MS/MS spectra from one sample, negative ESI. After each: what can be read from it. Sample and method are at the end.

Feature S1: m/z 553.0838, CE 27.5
59.0138 14 C2H3O2-
71.0138 8 C3H3O2-
88.9881 12 C2HO4-
89.0245 5 C3H5O3-
109.0295 14 C6H5O2-
123.0453 8 C7H7O2-
125.0245 5 C6H5O3-
151.0038 8
153.0193 16 C7H5O4-
167.0350 11 C8H7O4-
178.9984 5
271.0247 26
287.0199 13
301.1077 8 C17H17O5-
316.0222 85 C15H8O8-•
317.0300 17 C15H9O8-
331.1174 6
463.0883 100 C21H19O12- (C2H2O4 lost)
-> Ion formula probably C23H21O16-.

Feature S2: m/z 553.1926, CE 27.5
59.0137 12 C2H3O2-
116.9286 33
161.0244 9 C9H5O3-
190.0271 23 C10H6O4-•
192.0064 54
193.0139 9 C9H5O5-
205.0139 12
206.0221 15 C10H6O5-•
207.0297 22 C10H7O5-
217.0138 9
234.0168 54 C11H6O6-•
243.1234 18 C12H19O5-
245.0087 8
246.0169 14
249.0403 39 C12H9O6-
294.0377 15 C13H10O8-•
309.0614 51 C14H13O8-
553.1923 100 precursor
-> Ion formula probably C26H33O13-.

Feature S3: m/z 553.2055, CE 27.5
57.0345 12 C3H5O-
59.0137 71 C2H3O2-
61.9884 38
71.0137 40 C3H3O2-
72.9930 11 C2HO3-
85.0294 16 C4H5O2-
88.9878 13 C2HO4-
89.0245 13 C3H5O3-
101.0244 31 C4H5O3-
113.0244 22 C5H5O3-
125.0242 30 C6H5O3-
161.0242 19 C9H5O3-
161.0463 14 C6H9O5-
191.1073 13 C12H15O2-
449.2885 17
515.2119 14
517.2277 100 C24H37O12- (HCl lost)
553.2008 31 precursor
-> Ion formula C24H38ClO12-; adduct and structure open.

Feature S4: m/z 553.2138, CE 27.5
59.0138 5 C2H3O2-
60.9930 15 CHO3-
61.9883 8
71.0138 5 C3H3O2-
88.9880 100 C2HO4-
89.0244 13 C3H5O3-
101.0244 4
113.0246 3
192.0063 5
234.0166 4
309.0613 4
493.2308 9
-> Precursor ion composition C23H37O15-; no structure assigned.

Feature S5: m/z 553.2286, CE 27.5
59.0138 4 C2H3O2-
122.0374 5
124.0166 10
125.0244 9 C6H5O3-
135.0816 4 C9H11O-
163.0765 41 C10H11O2-
179.0714 8 C10H11O3-
181.0869 13 C10H13O3-
207.0662 29 C11H11O4-
225.0767 100 C11H13O5-
259.0614 4
269.0458 4
287.0553 3
369.1190 6 C17H21O9- (C10H16O3 lost)
387.1295 5 C17H23O10- (C10H14O2 lost)
553.2256 34 precursor
-> C27H37O12-; most likely C27H38O12 as [M-H]-. No structure assigned.

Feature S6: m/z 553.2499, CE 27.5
59.0138 20 C2H3O2-
71.0138 32 C3H3O2-
73.0294 13 C3H5O2-
83.0138 6 C4H3O2-
85.0295 14 C4H5O2-
89.0245 7 C3H5O3-
99.0088 4
101.0244 32 C4H5O3-
113.0244 17 C5H5O3-
125.0245 4
159.0297 3
161.0455 16 C6H9O5-
331.1765 12 C16H27O7-
493.2289 100 C22H37O12- (C2H4O2 lost)
-> Ion formula C24H41O14-; adduct and structure open.

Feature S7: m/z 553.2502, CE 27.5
59.0138 9 C2H3O2-
60.9930 17 CHO3-
71.0138 9 C3H3O2-
88.9880 100 C2HO4-
89.0244 5 C3H5O3-
96.9601 15
101.0244 6 C4H5O3-
125.0243 4
192.0063 9
193.0141 10 C9H5O5-
463.0880 23
493.2292 16 C22H37O12- (C2H4O2 lost)
-> Ion formula probably C24H41O14-.

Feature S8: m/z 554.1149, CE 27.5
59.0137 4
61.9883 100
91.0188 6
108.0217 7
135.0087 5
152.0111 8
243.0660 58 C14H11O4-
447.1297 11 C22H23O10- (CHNO5 lost)
-> Precursor ion composition C23H24NO15-; no structure assigned.

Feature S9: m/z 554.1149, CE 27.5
61.9883 100
192.0063 10
207.0299 5 C10H7O5-
491.1194 9
-> The ion is best explained as C23H24NO15-.

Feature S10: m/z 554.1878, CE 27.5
61.9883 100
125.0246 5 C6H5O3-
169.0145 4
-> Precursor ion composition C25H32NO13-; no structure assigned.

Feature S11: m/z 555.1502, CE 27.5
96.9600 7
116.9285 8
125.0244 74 C6H5O3-
137.0245 4
161.0245 5 C9H5O3-
169.0142 100 C7H5O5-
179.0710 4
223.0976 3
305.0666 8 C15H13O7-
403.1392 9 C21H23O8- (C7H4O4 lost)
-> C28H27O12-; most likely C28H28O12 as [M-H]-. No structure assigned.

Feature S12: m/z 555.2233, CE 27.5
59.0136 7 C2H3O2-
61.9883 19
109.0293 6 C6H5O2-
122.0377 12 C7H6O2-•
123.0452 8 C7H7O2-
149.0242 19 C8H5O3-
150.0321 100 C8H6O3-•
151.0403 18 C8H7O3-
165.0556 91 C9H9O3-
181.0505 18 C9H9O4-
195.0661 47 C10H11O4-
209.1181 84 C12H17O3-
227.1284 11 C12H19O4-
253.0924 10 C9H17O8-
344.1256 10 C19H20O6-•
359.1500 27 C20H23O6- (C10H12O4 lost)
507.2019 68 C29H31O8- (CH4O2 lost)
555.2241 14 precursor
-> Ion formula C30H35O10-; adduct and structure open.

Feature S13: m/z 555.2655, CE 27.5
59.0138 14 C2H3O2-
61.9883 9
71.0139 5 C3H3O2-
83.0501 4 C5H7O-
88.9880 6 C2HO4-
89.0244 5 C3H5O3-
96.9600 5
101.0243 4
113.0243 3
125.0247 7 C6H5O3-
165.1285 3
169.0143 4 C7H5O5-
209.1182 100 C12H17O3-
227.1288 15 C12H19O4-
253.0927 14 C9H17O8-
-> Formula C23H42O12 ([M+HCOO]-), rings plus double bonds: 3. No structure assigned.

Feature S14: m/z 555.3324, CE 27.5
61.9883 4
97.0659 4 C6H9O-
109.0294 8 C6H5O2-
124.0168 6 C6H4O3-•
137.0244 8 C7H5O3-
176.0484 3
190.0637 4
425.2337 4 C26H33O5- (C7H14O2 lost)
439.2469 4
442.2370 9 C26H34O6-•
443.2436 17 C26H35O6- (C7H12O lost)
453.3009 5 C29H41O4- (C4H6O3 lost)
457.2596 18 C27H37O6- (C6H10O lost)
458.2674 38 C27H38O6-•
479.2801 4 C30H39O5- (C3H8O2 lost)
497.2909 27 C30H41O6- (C3H6O lost)
511.2696 3 C30H39O7- (C3H8 lost)
555.3329 100 precursor
-> Ion formula probably C33H47O7-.

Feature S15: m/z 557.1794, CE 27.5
59.0138 59 C2H3O2-
61.9883 43
71.0139 30 C3H3O2-
85.0294 12 C4H5O2-
89.0244 14 C3H5O3-
96.9601 93
101.0246 20 C4H5O3-
109.0294 13 C6H5O2-
113.0246 12 C5H5O3-
125.0244 26 C6H5O3-
153.0198 18 C7H5O4-
233.1542 27 C15H21O2-
344.1244 10
359.1495 22 C20H23O6- (C6H11ClO5 lost)
395.2065 54 C21H31O7- (C5H3ClO4 lost)
497.2582 12
521.1298 13
521.2029 100 C26H33O11- (HCl lost)
-> Ion formula C26H34ClO11-; adduct and structure open.

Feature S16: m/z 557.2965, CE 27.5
59.0137 7 C2H3O2-
73.0295 6 C3H5O2-
97.0659 14 C6H9O-
111.0452 7 C6H7O2-
124.0166 6 C6H4O3-•
125.0245 8 C6H5O3-
139.0765 11 C8H11O2-
150.0322 6 C8H6O3-•
153.0556 5 C8H9O3-
157.0871 32 C8H13O3-
165.0558 7 C9H9O3-
179.0713 10 C10H11O3-
307.1550 5 C17H23O5-
337.1653 22 C18H25O6-
355.1764 12 C18H27O7-
399.2024 15 C20H31O8- (C8H14O3 lost)
495.2603 8 C26H39O9- (C2H6O2 lost)
557.2969 100 precursor
-> Ion formula C28H45O11-; adduct and structure open.

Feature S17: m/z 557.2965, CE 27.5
59.0137 7 C2H3O2-
73.0295 6 C3H5O2-
97.0659 14 C6H9O-
111.0452 7 C6H7O2-
124.0166 6 C6H4O3-•
125.0245 8 C6H5O3-
139.0765 11 C8H11O2-
150.0322 6 C8H6O3-•
153.0556 5 C8H9O3-
157.0871 32 C8H13O3-
165.0558 7 C9H9O3-
179.0713 10 C10H11O3-
307.1550 5 C17H23O5-
337.1653 22 C18H25O6-
355.1764 12 C18H27O7-
399.2024 15 C20H31O8- (C8H14O3 lost)
495.2603 8 C26H39O9- (C2H6O2 lost)
557.2969 100 precursor
-> Ion formula C28H45O11-; adduct and structure open.

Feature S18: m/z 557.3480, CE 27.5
61.9882 8
123.0089 12
124.0163 6
138.0321 11 C7H6O3-•
139.0402 5 C7H7O3-
177.0196 13 C9H5O4-
192.0429 20 C10H8O4-•
207.0661 48 C11H11O4-
270.0536 9
331.2640 52 C22H35O2-
341.2482 15 C23H33O2-
343.2640 31 C23H35O2-
465.2640 9
467.2794 20 C29H39O5- (C4H10O2 lost)
495.3111 56 C31H43O5- (C2H6O2 lost)
497.3274 85 C31H45O5- (C2H4O2 lost)
539.3375 100 C33H47O6- (H2O lost)
557.3493 21 precursor
-> Ion formula C33H49O7-; adduct and structure open.

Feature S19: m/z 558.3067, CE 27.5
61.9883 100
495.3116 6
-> Ion formula C31H44NO8-; adduct and structure open.

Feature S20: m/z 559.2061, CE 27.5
59.0138 4 C2H3O2-
61.9883 4
71.0138 7 C3H3O2-
78.9859 4 CH3O2S-
79.9573 7
80.9651 52 HO3S-
94.9808 16 CH3O3S-
96.9600 3 HO4S-
101.0243 3 C4H5O3-
125.0244 11 C6H5O3-
148.9914 5 C4H5O4S-
152.9864 4 C3H5O5S-
161.0245 3 C9H5O3-
164.9863 9 C4H5O5S-
225.0074 16 C6H9O7S-
299.0443 3 C9H15O9S-
527.1795 3 C21H35O13S- (CH4O lost)
559.2061 100 precursor
-> C22H39O14S-; most likely C22H40O14S as [M-H]-. No structure assigned.

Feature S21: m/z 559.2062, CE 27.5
59.0138 4 C2H3O2-
71.0138 6 C3H3O2-
78.9859 5 CH3O2S-
79.9573 8
80.9651 53 HO3S-
94.9808 13 CH3O3S-
116.9286 10
122.9759 4 C2H3O4S-
125.0245 19 C6H5O3-
134.9759 4 C3H3O4S-
148.9916 5 C4H5O4S-
152.9862 5 C3H5O5S-
161.0244 7 C9H5O3-
164.9863 10 C4H5O5S-
225.0074 21 C6H9O7S-
227.0925 5 C11H15O5-
299.0438 4 C9H15O9S-
559.2064 100 precursor
-> C22H39O14S-; most likely C22H40O14S as [M-H]-. No structure assigned.

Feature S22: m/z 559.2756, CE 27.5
59.0138 52 C2H3O2-
71.0138 56 C3H3O2-
73.0294 16 C3H5O2-
83.0139 9 C4H3O2-
84.9511 6
85.0295 26 C4H5O2-
89.0245 23 C3H5O3-
95.0139 5 C5H3O2-
99.0089 8 C4H3O3-
101.0244 44 C4H5O3-
113.0244 29 C5H5O3-
119.0350 10 C4H7O4-
125.0243 6 C6H5O3-
161.0455 26 C6H9O5-
179.0561 8 C6H11O6-
221.0664 6 C8H13O7-
397.2228 50 C21H33O7- (C6H10O5 lost)
559.2758 100 precursor
-> Ion formula C27H43O12-; adduct and structure open. Class: Prenol lipids.

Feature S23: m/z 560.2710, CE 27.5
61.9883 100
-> Ion formula probably C26H42NO12-.

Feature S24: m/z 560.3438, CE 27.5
59.0138 4
235.0832 3
253.0929 14 C9H17O8-
281.2486 100 C18H33O2-
545.1350 3
-> Formula only (level 4): ion C28H50NO10-; adduct uncertain.

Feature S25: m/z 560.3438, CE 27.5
253.0927 14 C9H17O8-
281.2485 100 C18H33O2-
-> Level 4: C28H50NO10-.

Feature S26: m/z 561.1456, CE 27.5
59.0138 100 C2H3O2-
61.9883 13
71.0138 40 C3H3O2-
73.0294 63 C3H5O2-
83.0138 17 C4H3O2-
85.0296 9 C4H5O2-
89.0244 14 C3H5O3-
96.9603 13
101.0244 60 C4H5O3-
111.0091 19 C5H3O3-
113.0244 16 C5H5O3-
115.0404 10 C5H7O3-
125.0245 32 C6H5O3-
137.0244 9 C7H5O3-
151.0400 61 C8H7O3-
161.0454 18 C6H9O5-
263.0757 16
323.0977 13 C12H19O10-
-> Ion formula C23H29O16-; adduct and structure open.

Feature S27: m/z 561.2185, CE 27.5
59.0138 39 C2H3O2-
61.9883 7
71.0138 44 C3H3O2-
73.0293 7 C3H5O2-
85.0295 10 C4H5O2-
89.0244 39 C3H5O3-
101.0244 18 C4H5O3-
108.0217 10 C6H4O2-•
113.0245 13 C5H5O3-
125.0245 19 C6H5O3-
131.0346 8 C5H7O4-
149.0455 15 C5H9O5-
164.0838 7
192.0791 17 C11H12O3-•
207.1026 100 C12H15O3-
240.0423 11 C14H8O4-•
283.0611 40 C16H11O5-
293.0879 33 C11H17O9-
-> Ion formula C25H37O14-; adduct and structure open.

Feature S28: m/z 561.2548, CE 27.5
59.0138 7 C2H3O2-
71.0138 5 C3H3O2-
85.0295 3
88.9880 12 C2HO4-
101.0244 4 C4H5O3-
237.1495 52 C14H21O3-
399.2023 100 C20H31O8- (C6H10O5 lost)
400.2054 4
-> Ion formula C26H41O13-; adduct and structure open.

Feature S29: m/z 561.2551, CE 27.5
59.0138 75 C2H3O2-
61.9883 40
71.0138 67 C3H3O2-
73.0295 9 C3H5O2-
89.0244 84 C3H5O3-
97.0294 11 C5H5O2-
99.0087 9 C4H3O3-
101.0244 16 C4H5O3-
113.0242 12 C5H5O3-
125.0246 37 C6H5O3-
131.0351 12 C5H7O4-
149.0452 16 C5H9O5-
191.0552 9
192.1154 11 C12H16O2-•
207.1385 22 C13H19O2-
233.0669 35 C9H13O7-
293.0879 100 C11H17O9-
501.2343 11 C24H37O11- (C2H4O2 lost)
-> Ion formula C26H41O13-; adduct and structure open.

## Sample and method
Organism listed for the study: Ardisia japonica
MS platform: Q Exactive
Project: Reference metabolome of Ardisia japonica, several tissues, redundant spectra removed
